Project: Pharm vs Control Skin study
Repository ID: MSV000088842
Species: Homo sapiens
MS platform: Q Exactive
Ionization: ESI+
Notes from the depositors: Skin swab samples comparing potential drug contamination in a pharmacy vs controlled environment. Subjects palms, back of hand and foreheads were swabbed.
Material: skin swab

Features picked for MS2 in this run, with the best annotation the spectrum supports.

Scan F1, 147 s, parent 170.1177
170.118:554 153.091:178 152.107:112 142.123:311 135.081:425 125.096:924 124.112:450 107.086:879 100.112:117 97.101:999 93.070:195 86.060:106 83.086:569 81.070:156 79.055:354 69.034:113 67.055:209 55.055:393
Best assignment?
Composition C9H16NO2+; not identified further.
Peak formulas, by exact mass: 170.118 C9H16NO2+ precursor; 153.091 C9H13O2+ (NH3 lost); 152.107 C9H14NO+ (H2O lost); 142.123 C8H16NO+ (CO lost); 135.081 C9H11O+ (H2O + NH3 lost); 125.096 C8H13O+ (CH3NO lost); 124.112 C8H14N+ (CH2O2 lost); 107.086 C8H11+ (CH5NO2 lost); 100.112 C6H14N+ (C3H2O2 lost); 97.101 C7H13+ (C2H3NO2 lost); 93.070 C7H9+ (C2H7NO2 lost); 86.060 C4H8NO+ (C5H8O lost); 83.086 C6H11+ (C3H5NO2 lost); 81.070 C6H9+ (C3H7NO2 lost); 79.055 C6H7+ (C3H9NO2 lost); 69.034 C4H5O+; 67.055 C5H7+; 55.055 C4H7+
Ranked candidates for C9H17NO3 [M+H-H2O]+: 0.10 9-amino-9-oxononanoic acid, NC(=O)CCCCCCCC(=O)O; 0.90 something else

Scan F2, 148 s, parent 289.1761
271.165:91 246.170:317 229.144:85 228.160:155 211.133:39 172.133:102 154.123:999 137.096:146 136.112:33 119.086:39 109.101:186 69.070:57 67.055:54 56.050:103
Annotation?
Likely formula C13H24N2O5 ([M+H]+, ion C13H25N2O5+).
Peak formulas, by exact mass: 271.165 C13H23N2O4+ (H2O lost); 246.170 C12H24NO4+ (HNCO lost); 229.144 C12H21O4+ (CH4N2O lost); 228.160 C12H22NO3+ (CH3NO2 lost); 172.133 C9H18NO2+; 154.123 C9H16NO+; 137.096 C9H13O+; 109.101 C8H13+; 69.070 C5H9+; 67.055 C5H7+; 56.050 C3H6N+

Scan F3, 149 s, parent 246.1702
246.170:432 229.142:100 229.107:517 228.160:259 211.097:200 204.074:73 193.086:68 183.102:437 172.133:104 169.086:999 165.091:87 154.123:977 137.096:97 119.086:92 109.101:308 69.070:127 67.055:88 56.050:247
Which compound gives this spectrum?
Composition C12H24NO4+; not identified further.
Peak formulas, by exact mass: 246.170 C12H24NO4+ precursor; 228.160 C12H22NO3+ (H2O lost); 183.102 C10H15O3+ (C2H9NO lost); 172.133 C9H18NO2+ (C3H6O2 lost); 169.086 C9H13O3+ (C3H11NO lost); 165.091 C10H13O2+ (C2H11NO2 lost); 154.123 C9H16NO+ (C3H8O3 lost); 137.096 C9H13O+; 119.086 C9H11+; 109.101 C8H13+; 69.070 C5H9+; 67.055 C5H7+; 56.050 C3H6N+
